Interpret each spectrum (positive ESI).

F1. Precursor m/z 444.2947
59.0496	0.60 C3H7O+
71.0494	0.64 C4H7O+
73.0286	0.89 C3H5O2+
81.0700	0.28 C6H9+
83.0492	0.38 C5H7O+
85.0649	0.28 C5H9O+
89.0597	0.72 C4H9O2+
93.0699	0.40 C7H9+
95.0490	0.24 C6H7O+
95.0855	0.46 C7H11+
97.0647	0.28 C6H9O+
99.0440	1.00 C5H7O2+
107.0856	0.57 C8H11+
109.0647	0.36 C7H9O+
109.1012	0.52 C8H13+
111.0807	0.27 C7H11O+
119.0856	0.30 C9H11+
121.1012	0.25 C9H13+
123.0804	0.50 C8H11O+
125.0961	0.62 C8H13O+
127.1117	0.40 C8H15O+
133.0861	0.39 C6H13O3+
133.1010	0.35 C10H13+
137.0961	0.32 C9H13O+
149.0596	0.39 C9H9O2+
151.1117	0.34 C10H15O+
153.0909	0.27 C9H13O2+
239.1274	0.26 C13H19O4+
-> Ion C23H42NO7+, likely [M+NH4]+ of C23H38O7; structure open. Retention 3.3 min.

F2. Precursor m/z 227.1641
71.0494	0.03
95.0491	1.00 C6H7O+ (C7H16O2 lost)
99.0440	0.05 C5H7O2+ (C8H16O lost)
109.1012	0.09 C8H13+ (C5H10O3 lost)
123.0804	0.03
125.0960	0.05 C8H13O+ (C5H10O2 lost)
151.1118	0.65 C10H15O+ (C3H8O2 lost)
152.1152	0.03
209.1535	0.12 C13H21O2+ (H2O lost)
-> The ion is C13H23O3+. Retention 3.4 min.

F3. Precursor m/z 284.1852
55.0547	0.09 C4H7+
73.0287	0.26 C3H5O2+
81.0701	0.14 C6H9+
83.0493	0.08 C5H7O+
89.0598	1.00
93.0699	0.21 C7H9+ (C8H17NO4 lost)
95.0856	0.12 C7H11+ (C8H15NO4 lost)
99.0441	0.21 C5H7O2+ (C10H19NO2 lost)
101.0598	0.34 C5H9O2+ (C10H17NO2 lost)
105.0700	0.11 C8H9+ (C7H17NO4 lost)
107.0855	0.09 C8H11+ (C7H15NO4 lost)
119.0857	0.12 C9H11+ (C6H15NO4 lost)
121.1012	0.50 C9H13+ (C6H13NO4 lost)
123.0804	0.08 C8H11O+ (C7H15NO3 lost)
125.0962	0.19 C8H13O+ (C7H13NO3 lost)
129.0547	0.18 C6H9O3+ (C9H17NO lost)
133.0860	0.51
139.1118	0.22 C9H15O+ (C6H11NO3 lost)
145.1013	0.09 C11H13+ (C4H13NO4 lost)
147.1167	0.12 C11H15+ (C4H11NO4 lost)
171.1168	0.16 C13H15+ (C2H11NO4 lost)
189.1276	0.16 C13H17O+ (C2H9NO3 lost)
191.1067	0.22 C12H15O2+ (C3H11NO2 lost)
207.1382	0.15 C13H19O2+ (C2H7NO2 lost)
231.1379	0.16 C15H19O2+ (2 H2O + NH3 lost)
239.1489	0.30
249.1487	0.35 C15H21O3+ (H2O + NH3 lost)
267.1598	0.28 C15H23O4+ (NH3 lost)
-> The ion is C15H26NO4+. Retention 2.9 min.

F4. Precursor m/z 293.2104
67.0546	0.19 C5H7+
71.0494	0.19 C4H7O+
71.0858	0.23 C5H11+
81.0700	0.23 C6H9+
93.0699	0.21 C7H9+
95.0491	0.48 C6H7O+ (C12H22O2 lost)
95.0855	0.27 C7H11+ (C11H18O3 lost)
99.0440	0.20 C5H7O2+ (C13H22O lost)
99.0804	0.27 C6H11O+ (C12H18O2 lost)
105.0698	0.15 C8H9+ (C10H20O3 lost)
107.0855	0.23 C8H11+ (C10H18O3 lost)
109.1012	0.18 C8H13+ (C10H16O3 lost)
119.0855	0.21 C9H11+ (C9H18O3 lost)
121.1011	0.14 C9H13+ (C9H16O3 lost)
123.0803	0.19 C8H11O+ (C10H18O2 lost)
127.1117	0.45 C8H15O+ (C10H14O2 lost)
133.1011	0.20 C10H13+ (C8H16O3 lost)
137.0961	0.16 C9H13O+ (C9H16O2 lost)
147.1167	0.24 C11H15+ (C7H14O3 lost)
149.0963	0.19 C10H13O+ (C8H16O2 lost)
151.1118	0.68 C10H15O+ (C8H14O2 lost)
155.1065	0.26 C9H15O2+ (C9H14O lost)
159.1168	0.15 C12H15+ (C6H14O3 lost)
163.1118	0.17 C11H15O+ (C7H14O2 lost)
165.1274	0.17 C11H17O+ (C7H12O2 lost)
177.1273	0.16 C12H17O+ (C6H12O2 lost)
275.2000	0.30 C18H27O2+ (H2O lost)
293.2105	1.00 precursor
-> The ion is C18H29O3+. Retention 3.3 min.

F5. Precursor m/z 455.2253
81.0701	0.07 C6H9+
83.0856	0.07 C6H11+
93.0698	0.08 C7H9+
95.0855	0.10 C7H11+
97.1012	0.09 C7H13+
99.0440	0.07 C5H7O2+
107.0856	0.11 C8H11+
109.0648	0.05 C7H9O+
109.1012	0.11 C8H13+
111.0804	0.08 C7H11O+
119.0856	0.07 C9H11+
121.1013	0.08 C9H13+
125.0961	0.16 C8H13O+
133.1011	0.06 C10H13+
135.1168	0.07 C10H15+
145.1011	0.06 C11H13+
153.0909	0.05 C9H13O2+
163.1116	0.11 C11H15O+
189.1111	0.06 C9H17O4+
197.0784	0.09 C8H14NaO4+
211.0943	0.08 C9H16NaO4+
225.1099	0.14 C10H18NaO4+
227.1271	0.08 C12H19O4+
228.1305	0.06
253.1042	0.07 C11H18NaO5+
267.1196	0.06 C12H20NaO5+ (C9H16O4 lost)
281.1353	0.15 C13H22NaO5+ (C8H14O4 lost)
455.2227	1.00 precursor
-> Ion C21H36NaO9+, likely [M+Na]+ of C21H36O9; structure open. Retention 3.4 min.

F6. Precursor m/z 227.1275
55.0547	0.22 C4H7+ (C8H12O4 lost)
67.0545	0.21 C5H7+ (C7H12O4 lost)
69.0702	0.18 C5H9+ (C7H10O4 lost)
71.0494	0.29 C4H7O+ (C8H12O3 lost)
81.0700	0.22 C6H9+ (C6H10O4 lost)
83.0856	0.18 C6H11+ (C6H8O4 lost)
85.0648	0.16 C5H9O+ (C7H10O3 lost)
93.0699	0.26 C7H9+ (C5H10O4 lost)
95.0854	0.18 C7H11+ (C5H8O4 lost)
97.1012	0.34 C7H13+ (C5H6O4 lost)
99.0440	0.29 C5H7O2+ (C7H12O2 lost)
99.0804	0.25 C6H11O+ (C6H8O3 lost)
107.0855	0.31 C8H11+ (C4H8O4 lost)
109.1011	0.67 C8H13+ (C4H6O4 lost)
121.1012	0.23 C9H13+ (C3H6O4 lost)
123.0804	0.45 C8H11O+ (C4H8O3 lost)
125.0960	0.56 C8H13O+ (C4H6O3 lost)
127.1117	0.29 C8H15O+ (C4H4O3 lost)
133.1012	0.24 C10H13+ (C2H6O4 lost)
135.0801	0.18 C9H11O+ (C3H8O3 lost)
149.1325	0.17 C11H17+ (CH2O4 lost)
151.1116	0.43 C10H15O+ (C2H4O3 lost)
167.0705	0.18 C9H11O3+ (C3H8O lost)
173.1324	0.16
189.1121	0.26 C9H17O4+ (C3H2 lost)
191.1432	0.24
209.1535	0.42
227.1276	1.00 precursor
-> The ion is C12H19O4+. Retention 3.2 min.

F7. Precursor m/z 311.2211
69.0338	0.15 C4H5O+
71.0494	0.26 C4H7O+
85.0649	0.19 C5H9O+
89.0597	0.17
93.0699	0.15 C7H9+
95.0856	0.13 C7H11+
99.0441	0.17 C5H7O2+
99.0805	0.20 C6H11O+
105.0699	0.25 C8H9+
107.0855	0.53 C8H11+
109.1012	0.21 C8H13+
119.0856	0.13 C9H11+ (C9H20O4 lost)
123.0805	0.26 C8H11O+ (C10H20O3 lost)
125.0962	1.00 C8H13O+ (C10H18O3 lost)
127.0754	0.13 C7H11O2+ (C11H20O2 lost)
127.1118	0.43 C8H15O+ (C10H16O3 lost)
133.1012	0.17 C10H13+ (C8H18O4 lost)
135.1168	0.14 C10H15+ (C8H16O4 lost)
147.1169	0.14 C11H15+ (C7H16O4 lost)
155.1067	0.31 C9H15O2+ (C9H16O2 lost)
165.1275	0.15 C11H17O+ (C7H14O3 lost)
169.1224	0.18 C10H17O2+ (C8H14O2 lost)
175.1482	0.36 C13H19+ (C5H12O4 lost)
189.1275	0.28
193.1588	0.56 C13H21O+ (C5H10O3 lost)
211.1693	0.40 C13H23O2+ (C5H8O2 lost)
275.2002	0.19 C18H27O2+ (2 H2O lost)
293.2102	0.22 C18H29O3+ (H2O lost)
-> The ion is C18H31O4+. Retention 2.9 min.

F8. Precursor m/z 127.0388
69.0338	0.06 C4H5O+ (C2H2O2 lost)
81.0336	0.36 C5H5O+ (CH2O2 lost)
84.9597	0.08
109.0284	1.00 C6H5O2+ (H2O lost)
110.0317	0.04
127.0389	0.15 precursor
-> The ion is C6H7O3+. May be an in-source fragment. Retention 3.2 min.

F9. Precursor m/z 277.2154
67.0546	0.31 C5H7+
69.0701	0.18 C5H9+
71.0858	0.20 C5H11+
79.0544	0.25 C6H7+ (C12H22O2 lost)
81.0700	0.45 C6H9+ (C12H20O2 lost)
83.0857	0.15 C6H11+ (C12H18O2 lost)
93.0699	0.58 C7H9+ (C11H20O2 lost)
95.0855	0.36 C7H11+ (C11H18O2 lost)
99.0804	0.24 C6H11O+ (C12H18O lost)
105.0698	0.19 C8H9+ (C10H20O2 lost)
107.0855	0.48 C8H11+ (C10H18O2 lost)
109.0648	0.15 C7H9O+ (C11H20O lost)
109.1012	0.26 C8H13+ (C10H16O2 lost)
111.0804	0.15 C7H11O+ (C11H18O lost)
119.0855	0.24 C9H11+ (C9H18O2 lost)
121.1011	0.37 C9H13+ (C9H16O2 lost)
133.1011	0.27 C10H13+ (C8H16O2 lost)
135.1168	0.34 C10H15+ (C8H14O2 lost)
145.1010	0.18 C11H13+ (C7H16O2 lost)
147.1166	0.25 C11H15+ (C7H14O2 lost)
149.1325	0.30 C11H17+ (C7H12O2 lost)
151.1116	0.21 C10H15O+ (C8H14O lost)
161.1324	0.17 C12H17+ (C6H12O2 lost)
163.1118	0.31 C11H15O+ (C7H14O lost)
191.1064	0.18 C12H15O2+ (C6H14 lost)
227.1280	0.32
259.2050	0.17 C18H27O+ (H2O lost)
277.2154	1.00 precursor
-> The ion is C18H29O2+. Retention 3.1 min.

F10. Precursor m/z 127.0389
69.0338	0.05 C4H5O+ (C2H2O2 lost)
81.0336	0.35 C5H5O+ (CH2O2 lost)
84.9597	0.09
109.0284	1.00 C6H5O2+ (H2O lost)
110.0317	0.04
127.0390	0.16 precursor
-> The ion is C6H7O3+. Retention 3.3 min.

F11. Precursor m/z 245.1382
55.0547	0.19 C4H7+ (C8H14O5 lost)
57.0340	0.13 C3H5O+ (C9H16O4 lost)
67.0545	0.13 C5H7+ (C7H14O5 lost)
69.0338	0.07 C4H5O+ (C8H16O4 lost)
69.0701	0.05 C5H9+ (C7H12O5 lost)
79.0544	0.08 C6H7+ (C6H14O5 lost)
81.0701	0.09 C6H9+ (C6H12O5 lost)
83.0856	0.25 C6H11+ (C6H10O5 lost)
93.0699	0.07 C7H9+ (C5H12O5 lost)
95.0855	0.04
97.1012	0.80 C7H13+ (C5H8O5 lost)
107.0855	0.23 C8H11+ (C4H10O5 lost)
109.1011	0.06 C8H13+ (C4H8O5 lost)
111.0803	0.03
125.0961	1.00 C8H13O+ (C4H8O4 lost)
126.0995	0.04
135.0804	0.11 C9H11O+ (C3H10O4 lost)
143.1066	0.07 C8H15O2+ (C4H6O3 lost)
153.0909	0.09 C9H13O2+ (C3H8O3 lost)
167.0650	0.03
171.1014	0.16 C9H15O3+ (C3H6O2 lost)
189.1121	0.75 C9H17O4+ (C3H4O lost)
190.1159	0.03
227.1278	0.41 C12H19O4+ (H2O lost)
228.1307	0.03
245.1385	0.65 precursor
-> The ion is C12H21O5+. Retention 2.7 min.

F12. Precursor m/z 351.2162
85.0649	0.02 C5H9O+
93.0699	0.03 C7H9+
95.0491	0.02 C6H7O+
95.0856	0.02 C7H11+
99.0441	0.08 C5H7O2+
99.0804	0.02 C6H11O+
107.0856	0.03 C8H11+
109.0649	0.04 C7H9O+
111.0805	0.02 C7H11O+
119.0856	0.02 C9H11+
123.0805	0.03 C8H11O+
125.0962	0.03 C8H13O+
127.0754	0.02 C7H11O2+
133.1012	0.02 C10H13+
135.0804	0.03 C9H11O+
147.1169	0.02 C11H15+
149.0964	0.03 C10H13O+
153.0912	0.09 C9H13O2+ (C11H18O3 lost)
165.0913	0.02 C10H13O2+ (C10H18O3 lost)
167.1067	0.03 C10H15O2+ (C10H16O3 lost)
175.1117	0.02 C12H15O+ (C8H16O4 lost)
183.1017	0.02 C10H15O3+ (C10H16O2 lost)
193.1224	0.04 C12H17O2+ (C8H14O3 lost)
195.1014	0.02 C11H15O3+ (C9H16O2 lost)
211.1328	0.06 C12H19O3+ (C8H12O2 lost)
315.1959	0.02 C20H27O3+ (2 H2O lost)
333.2054	0.02 C20H29O4+ (H2O lost)
351.2148	1.00 precursor
-> Ion C20H31O5+, likely [M+H]+ of C20H30O5; structure open. Retention 2.7 min.

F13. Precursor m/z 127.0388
69.0338	0.06 C4H5O+ (C2H2O2 lost)
81.0336	0.37 C5H5O+ (CH2O2 lost)
84.9598	0.09
109.0284	1.00 C6H5O2+ (H2O lost)
110.0317	0.04
127.0390	0.16 precursor
-> The ion is C6H7O3+. Retention 3.5 min.

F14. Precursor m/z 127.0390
69.0338	0.05 C4H5O+ (C2H2O2 lost)
81.0337	0.37 C5H5O+ (CH2O2 lost)
83.0493	0.04
84.9598	0.08
109.0285	1.00 C6H5O2+ (H2O lost)
110.0318	0.04
127.0391	0.15 precursor
-> The ion is C6H7O3+. Retention 2.8 min.

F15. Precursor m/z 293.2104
55.0547	0.23 C4H7+
69.0701	0.19 C5H9+
71.0494	0.42 C4H7O+
81.0700	0.34 C6H9+
93.0699	0.32 C7H9+
95.0490	0.23 C6H7O+ (C12H22O2 lost)
95.0854	0.36 C7H11+ (C11H18O3 lost)
99.0441	0.30 C5H7O2+ (C13H22O lost)
99.0804	0.26 C6H11O+ (C12H18O2 lost)
105.0700	0.26 C8H9+ (C10H20O3 lost)
107.0856	0.37 C8H11+ (C10H18O3 lost)
109.0649	0.25 C7H9O+ (C11H20O2 lost)
109.1012	0.27 C8H13+ (C10H16O3 lost)
119.0855	0.31 C9H11+ (C9H18O3 lost)
121.1011	0.26 C9H13+ (C9H16O3 lost)
123.0805	0.46 C8H11O+ (C10H18O2 lost)
125.0961	0.28 C8H13O+ (C10H16O2 lost)
127.1117	1.00 C8H15O+ (C10H14O2 lost)
133.1011	0.22 C10H13+ (C8H16O3 lost)
137.0961	0.23 C9H13O+ (C9H16O2 lost)
145.1013	0.20 C11H13+ (C7H16O3 lost)
147.1169	0.20 C11H15+ (C7H14O3 lost)
149.0962	0.35 C10H13O+ (C8H16O2 lost)
151.1118	0.37 C10H15O+ (C8H14O2 lost)
155.1066	0.67 C9H15O2+ (C9H14O lost)
159.1168	0.22 C12H15+ (C6H14O3 lost)
275.2003	0.42 C18H27O2+ (H2O lost)
293.2105	0.47 precursor
-> The ion is C18H29O3+. Retention 3.5 min.

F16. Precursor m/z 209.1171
55.0547	0.20 C4H7+ (C8H10O3 lost)
67.0545	0.24 C5H7+ (C7H10O3 lost)
71.0494	0.18 C4H7O+ (C8H10O2 lost)
79.0544	0.47 C6H7+ (C6H10O3 lost)
81.0700	0.46 C6H9+ (C6H8O3 lost)
83.0856	0.20 C6H11+ (C6H6O3 lost)
84.9598	0.52
87.0441	0.18 C4H7O2+ (C8H10O lost)
91.0542	0.16 C7H7+ (C5H10O3 lost)
93.0699	0.82 C7H9+ (C5H8O3 lost)
95.0491	0.24 C6H7O+ (C6H10O2 lost)
95.0855	0.89 C7H11+ (C5H6O3 lost)
99.0441	0.22 C5H7O2+ (C7H10O lost)
99.0804	0.16 C6H11O+ (C6H6O2 lost)
105.0699	0.20 C8H9+ (C4H8O3 lost)
107.0492	0.21 C7H7O+ (C5H10O2 lost)
107.0855	0.74 C8H11+ (C4H6O3 lost)
117.0697	0.19 C9H9+ (C3H8O3 lost)
119.0855	0.25 C9H11+ (C3H6O3 lost)
121.0648	0.23 C8H9O+ (C4H8O2 lost)
121.1011	0.33 C9H13+ (C3H4O3 lost)
123.0804	0.25 C8H11O+ (C4H6O2 lost)
133.1012	0.22 C10H13+ (C2H4O3 lost)
135.1168	1.00 C10H15+ (C2H2O3 lost)
143.9968	0.20
145.1011	0.66 C11H13+ (CH2O2 + H2O lost)
151.1117	0.26 C10H15O+ (C2H2O2 lost)
163.1117	0.82 C11H15O+ (CH2O2 lost)
-> The ion is C12H17O3+. Retention 3.4 min.

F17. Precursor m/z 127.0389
69.0338	0.05 C4H5O+ (C2H2O2 lost)
71.0494	0.05 C4H7O+ (C2O2 lost)
81.0336	0.36 C5H5O+ (CH2O2 lost)
83.0492	0.03
84.9597	0.09
109.0284	1.00 C6H5O2+ (H2O lost)
110.0317	0.04
127.0389	0.15 precursor
-> The ion is C6H7O3+. Retention 3.0 min.

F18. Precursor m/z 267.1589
73.0287	0.88 C3H5O2+ (C12H18O2 lost)
81.0700	0.26 C6H9+ (C9H14O4 lost)
83.0493	0.13 C5H7O+ (C10H16O3 lost)
89.0598	1.00
93.0699	0.23 C7H9+ (C8H14O4 lost)
95.0856	0.18 C7H11+ (C8H12O4 lost)
97.0649	0.17 C6H9O+ (C9H14O3 lost)
99.0440	0.29 C5H7O2+ (C10H16O2 lost)
101.0598	0.33 C5H9O2+ (C10H14O2 lost)
105.0699	0.13 C8H9+ (C7H14O4 lost)
107.0856	0.20 C8H11+ (C7H12O4 lost)
109.0648	0.16 C7H9O+ (C8H14O3 lost)
119.0857	0.20 C9H11+ (C6H12O4 lost)
121.1012	0.43 C9H13+ (C6H10O4 lost)
123.0804	0.15 C8H11O+ (C7H12O3 lost)
127.0753	0.13 C7H11O2+ (C8H12O2 lost)
133.0860	0.46
133.1011	0.14 C10H13+ (C5H10O4 lost)
145.1013	0.16 C11H13+ (C4H10O4 lost)
147.1170	0.17 C11H15+ (C4H8O4 lost)
149.0965	0.14 C10H13O+ (C5H10O3 lost)
171.1169	0.18 C13H15+ (C2H8O4 lost)
189.1275	0.21 C13H17O+ (C2H6O3 lost)
191.1065	0.28 C12H15O2+ (C3H8O2 lost)
209.1174	0.24 C12H17O3+ (C3H6O lost)
231.1383	0.25 C15H19O2+ (2 H2O lost)
249.1481	0.30 C15H21O3+ (H2O lost)
267.1581	0.26 precursor
-> Tentative composition C15H23O4+. Retention 2.9 min.

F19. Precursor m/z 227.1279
55.0547	0.15 C4H7+ (C8H12O4 lost)
67.0546	0.20 C5H7+ (C7H12O4 lost)
71.0495	0.24 C4H7O+ (C8H12O3 lost)
81.0700	0.14 C6H9+ (C6H10O4 lost)
83.0856	0.12 C6H11+ (C6H8O4 lost)
85.0650	0.11 C5H9O+ (C7H10O3 lost)
93.0699	0.17 C7H9+ (C5H10O4 lost)
95.0856	0.12 C7H11+ (C5H8O4 lost)
97.1013	0.36 C7H13+ (C5H6O4 lost)
99.0441	0.17 C5H7O2+ (C7H12O2 lost)
99.0804	0.09 C6H11O+ (C6H8O3 lost)
107.0856	0.26 C8H11+ (C4H8O4 lost)
109.1013	0.47 C8H13+ (C4H6O4 lost)
119.0856	0.14 C9H11+ (C3H8O4 lost)
121.1013	0.14 C9H13+ (C3H6O4 lost)
123.0806	0.25 C8H11O+ (C4H8O3 lost)
125.0962	0.58 C8H13O+ (C4H6O3 lost)
127.1118	0.23 C8H15O+ (C4H4O3 lost)
133.1012	0.17 C10H13+ (C2H6O4 lost)
135.0806	0.14 C9H11O+ (C3H8O3 lost)
149.1326	0.11 C11H17+ (CH2O4 lost)
151.1119	0.30 C10H15O+ (C2H4O3 lost)
167.0704	0.17 C9H11O3+ (C3H8O lost)
173.1326	0.12
189.1124	0.26 C9H17O4+ (C3H2 lost)
191.1436	0.12
209.1538	0.24
227.1280	1.00 precursor
-> The ion is C12H19O4+. Retention 2.7 min.

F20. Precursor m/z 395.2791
71.0495	0.43 C4H7O+
81.0700	0.30 C6H9+
85.0649	0.42 C5H9O+
93.0700	0.39 C7H9+
95.0856	0.43 C7H11+
99.0441	0.64 C5H7O2+
107.0856	0.61 C8H11+
109.0648	0.47 C7H9O+
109.1013	0.40 C8H13+
119.0855	0.31 C9H11+
121.1011	0.41 C9H13+
123.0804	0.45 C8H11O+
125.0961	1.00 C8H13O+
127.0755	0.33 C7H11O2+
127.1118	0.77 C8H15O+
133.1013	0.38 C10H13+
135.0805	0.30 C9H11O+
137.0959	0.28 C9H13O+
145.1012	0.29 C11H13+
147.1167	0.32 C11H15+
149.0961	0.33 C10H13O+
153.0912	0.38 C9H13O2+
155.1068	0.56 C9H15O2+
159.1169	0.28 C12H15+
165.0911	0.29 C10H13O2+
171.1166	0.32 C13H15+
173.1325	0.30 C13H17+
209.1171	0.43 C12H17O3+ (C11H22O2 lost)
-> The ion is C23H39O5+. Retention 3.0 min.

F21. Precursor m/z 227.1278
55.0547	0.07 C4H7+ (C8H12O4 lost)
67.0546	0.10 C5H7+ (C7H12O4 lost)
71.0494	0.09 C4H7O+ (C8H12O3 lost)
79.0543	0.10 C6H7+ (C6H12O4 lost)
81.0700	0.12 C6H9+ (C6H10O4 lost)
83.0856	0.09 C6H11+ (C6H8O4 lost)
93.0699	0.20 C7H9+ (C5H10O4 lost)
95.0855	0.28 C7H11+ (C5H8O4 lost)
97.1011	0.10 C7H13+ (C5H6O4 lost)
99.0440	0.08 C5H7O2+ (C7H12O2 lost)
99.0804	0.09 C6H11O+ (C6H8O3 lost)
107.0854	0.22 C8H11+ (C4H8O4 lost)
109.1012	0.25 C8H13+ (C4H6O4 lost)
119.0855	0.09 C9H11+ (C3H8O4 lost)
121.1011	0.14 C9H13+ (C3H6O4 lost)
123.0803	0.11 C8H11O+ (C4H8O3 lost)
125.0961	0.19 C8H13O+ (C4H6O3 lost)
127.1116	0.08 C8H15O+ (C4H4O3 lost)
133.1011	0.08 C10H13+ (C2H6O4 lost)
135.1168	0.49 C10H15+ (C2H4O4 lost)
145.1012	0.24 C11H13+ (CH6O4 lost)
151.1118	0.13 C10H15O+ (C2H4O3 lost)
163.1117	0.72 C11H15O+ (CH2O2 + H2O lost)
181.1222	0.14 C11H17O2+ (CH2O2 lost)
189.1120	0.07 C9H17O4+ (C3H2 lost)
191.1432	0.07
209.1535	0.11
227.1278	1.00 precursor
-> The ion is C12H19O4+. Retention 3.4 min.

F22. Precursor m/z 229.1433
55.0548	0.12 C4H7+ (C8H14O4 lost)
57.0339	0.15 C3H5O+ (C9H16O3 lost)
67.0545	0.50 C5H7+ (C7H14O4 lost)
71.0496	0.13 C4H7O+ (C8H14O3 lost)
81.0700	0.24 C6H9+ (C6H12O4 lost)
83.0858	0.15 C6H11+ (C6H10O4 lost)
85.0649	0.10 C5H9O+ (C7H12O3 lost)
91.0544	0.10 C7H7+ (C5H14O4 lost)
93.0701	0.13 C7H9+ (C5H12O4 lost)
95.0490	0.17 C6H7O+ (C6H14O3 lost)
95.0854	0.19 C7H11+ (C5H10O4 lost)
99.0442	0.13 C5H7O2+ (C7H14O2 lost)
107.0857	0.15 C8H11+ (C4H10O4 lost)
109.1012	1.00 C8H13+ (C4H8O4 lost)
110.1049	0.11
119.0858	0.14 C9H11+ (C3H10O4 lost)
125.0963	0.14 C8H13O+ (C4H8O3 lost)
130.9792	0.22
133.1016	0.09 C10H13+ (C2H8O4 lost)
137.0961	0.14 C9H13O+ (C3H8O3 lost)
146.9738	0.12
148.9895	0.28
151.1119	0.11 C10H15O+ (C2H6O3 lost)
155.1069	0.13 C9H15O2+ (C3H6O2 lost)
173.1172	0.25 C9H17O3+ (C3H4O lost)
207.0313	0.16
212.0913	0.10
229.1426	0.44 precursor
-> Ion C12H21O4+, likely [M+H]+ of C12H20O4; structure open. Retention 3.0 min.

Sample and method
Source given for the study: environmental samples
Instrument: Q Exactive
Preparation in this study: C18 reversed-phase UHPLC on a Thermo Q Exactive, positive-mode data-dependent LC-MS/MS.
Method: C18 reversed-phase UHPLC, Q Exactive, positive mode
Study: EMP 500 Metabolomics
Tags: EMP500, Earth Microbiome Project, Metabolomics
